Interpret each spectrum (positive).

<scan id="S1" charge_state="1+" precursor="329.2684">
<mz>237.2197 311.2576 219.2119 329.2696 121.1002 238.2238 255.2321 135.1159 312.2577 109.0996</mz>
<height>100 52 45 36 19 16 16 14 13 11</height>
<label>"C16H29O+" "C19H35O3+" "" "precursor" "C9H13+" "" "C16H31O2+" "C10H15+" "" "C8H13+"</label>
</scan>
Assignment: The ion is C19H37O4+. Confidence 1.00. Elutes at 352 s.

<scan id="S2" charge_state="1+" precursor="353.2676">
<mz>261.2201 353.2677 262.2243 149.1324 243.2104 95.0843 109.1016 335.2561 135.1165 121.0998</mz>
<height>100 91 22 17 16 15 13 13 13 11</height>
<label>"C18H29O+" "precursor" "" "C11H17+" "C18H27+" "C7H11+" "C8H13+" "C21H35O3+" "C10H15+" "C9H13+"</label>
</scan>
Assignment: The ion is C21H37O4+. Confidence 1.00. Elutes at 334 s.

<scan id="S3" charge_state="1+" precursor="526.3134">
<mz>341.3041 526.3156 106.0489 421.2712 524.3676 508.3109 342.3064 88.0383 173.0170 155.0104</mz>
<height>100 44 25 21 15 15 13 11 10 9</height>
<label>"C21H41O3+" "precursor" "C3H8NO3+" "C21H42O6P+" "" "" "" "C3H6NO2+" "" "C3H8O5P+"</label>
</scan>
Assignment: [M+H]+ of LPS 18:0, C24H48NO9P. Confidence 0.92. Elutes at 358 s.

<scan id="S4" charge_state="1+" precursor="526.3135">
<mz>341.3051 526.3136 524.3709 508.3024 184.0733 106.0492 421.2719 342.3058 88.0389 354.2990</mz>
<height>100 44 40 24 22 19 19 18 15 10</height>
<label>"C21H41O3+" "precursor" "" "C24H47NO8P+" "C5H15NO4P+" "C3H8NO3+" "C21H42O6P+" "" "C3H6NO2+" "C21H40NO3+"</label>
</scan>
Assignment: [M+H]+ of LPS 18:0, C24H48NO9P. Confidence 0.95. Elutes at 347 s.

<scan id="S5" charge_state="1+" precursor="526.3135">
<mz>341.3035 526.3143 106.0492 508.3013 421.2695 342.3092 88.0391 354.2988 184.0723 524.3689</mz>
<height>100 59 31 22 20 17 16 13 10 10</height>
<label>"C21H41O3+" "precursor" "C3H8NO3+" "C24H47NO8P+" "C21H42O6P+" "" "C3H6NO2+" "C21H40NO3+" "C5H15NO4P+" ""</label>
</scan>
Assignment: [M+H]+ of LPS 18:0, C24H48NO9P. Confidence 0.93. Elutes at 357 s.

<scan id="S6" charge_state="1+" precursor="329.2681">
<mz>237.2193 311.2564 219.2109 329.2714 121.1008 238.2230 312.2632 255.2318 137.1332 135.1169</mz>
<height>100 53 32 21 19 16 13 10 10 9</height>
<label>"C16H29O+" "C19H35O3+" "C16H27+" "" "C9H13+" "" "" "C16H31O2+" "" "C10H15+"</label>
</scan>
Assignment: The ion is C19H37O4+. Confidence 1.00. Elutes at 353 s.

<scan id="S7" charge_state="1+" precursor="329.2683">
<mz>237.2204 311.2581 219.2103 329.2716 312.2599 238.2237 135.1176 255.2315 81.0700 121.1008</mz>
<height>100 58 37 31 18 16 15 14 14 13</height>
<label>"C16H29O+" "C19H35O3+" "C16H27+" "" "" "" "" "C16H31O2+" "C6H9+" "C9H13+"</label>
</scan>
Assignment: The ion is C19H37O4+. Confidence 1.00. Elutes at 351 s.

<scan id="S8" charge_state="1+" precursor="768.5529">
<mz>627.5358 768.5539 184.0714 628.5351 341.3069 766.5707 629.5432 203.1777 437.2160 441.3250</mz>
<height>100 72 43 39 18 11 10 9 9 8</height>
<label>"C41H71O4+" "precursor" "C5H15NO4P+" "" "C24H39N+•" "" "" "C15H23+" "" ""</label>
</scan>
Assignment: The ion is C43H79NO8P+. Likely class: Glycerophospholipids. Confidence 0.99. Elutes at 358 s.

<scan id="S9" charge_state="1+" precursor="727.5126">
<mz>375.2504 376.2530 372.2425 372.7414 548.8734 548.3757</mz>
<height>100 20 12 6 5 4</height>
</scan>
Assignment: The ion is C42H72NaO8+. Confidence 0.96. Elutes at 336 s.

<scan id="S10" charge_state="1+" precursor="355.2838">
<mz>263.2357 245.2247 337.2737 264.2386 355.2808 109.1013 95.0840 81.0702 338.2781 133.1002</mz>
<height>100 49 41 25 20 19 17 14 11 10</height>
<label>"C18H31O+" "C18H29+" "C21H37O3+" "" "precursor" "C8H13+" "C7H11+" "C6H9+" "" "C10H13+"</label>
</scan>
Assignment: Lipid MG 18:2 (C21H38O4, [M+H]+), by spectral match. The chain is known only by its carbons and double bonds. Belongs to monoacylglycerol. Elutes at 364 s.

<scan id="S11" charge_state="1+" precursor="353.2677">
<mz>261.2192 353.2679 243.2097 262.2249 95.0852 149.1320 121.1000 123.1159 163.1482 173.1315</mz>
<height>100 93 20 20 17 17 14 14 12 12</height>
<label>"C18H29O+" "precursor" "C18H27+" "" "C7H11+" "C11H17+" "C9H13+" "C9H15+" "C12H19+" "C13H17+"</label>
</scan>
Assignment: The ion is C21H37O4+. Likely class: Fatty Acyls. Confidence 1.00. Elutes at 335 s.

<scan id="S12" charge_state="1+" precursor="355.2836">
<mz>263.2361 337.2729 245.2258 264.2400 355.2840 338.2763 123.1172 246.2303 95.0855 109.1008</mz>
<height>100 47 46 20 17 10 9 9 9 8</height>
<label>"C18H31O+" "C21H37O3+" "C18H29+" "" "precursor" "" "C9H15+" "" "C7H11+" "C8H13+"</label>
</scan>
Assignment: Lipid MG 18:2 (C21H38O4, [M+H]+), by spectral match. Elutes at 367 s.

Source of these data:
Organism: Mus musculus
MS platform: maXis
Health: autism spectrum disorder model
Project: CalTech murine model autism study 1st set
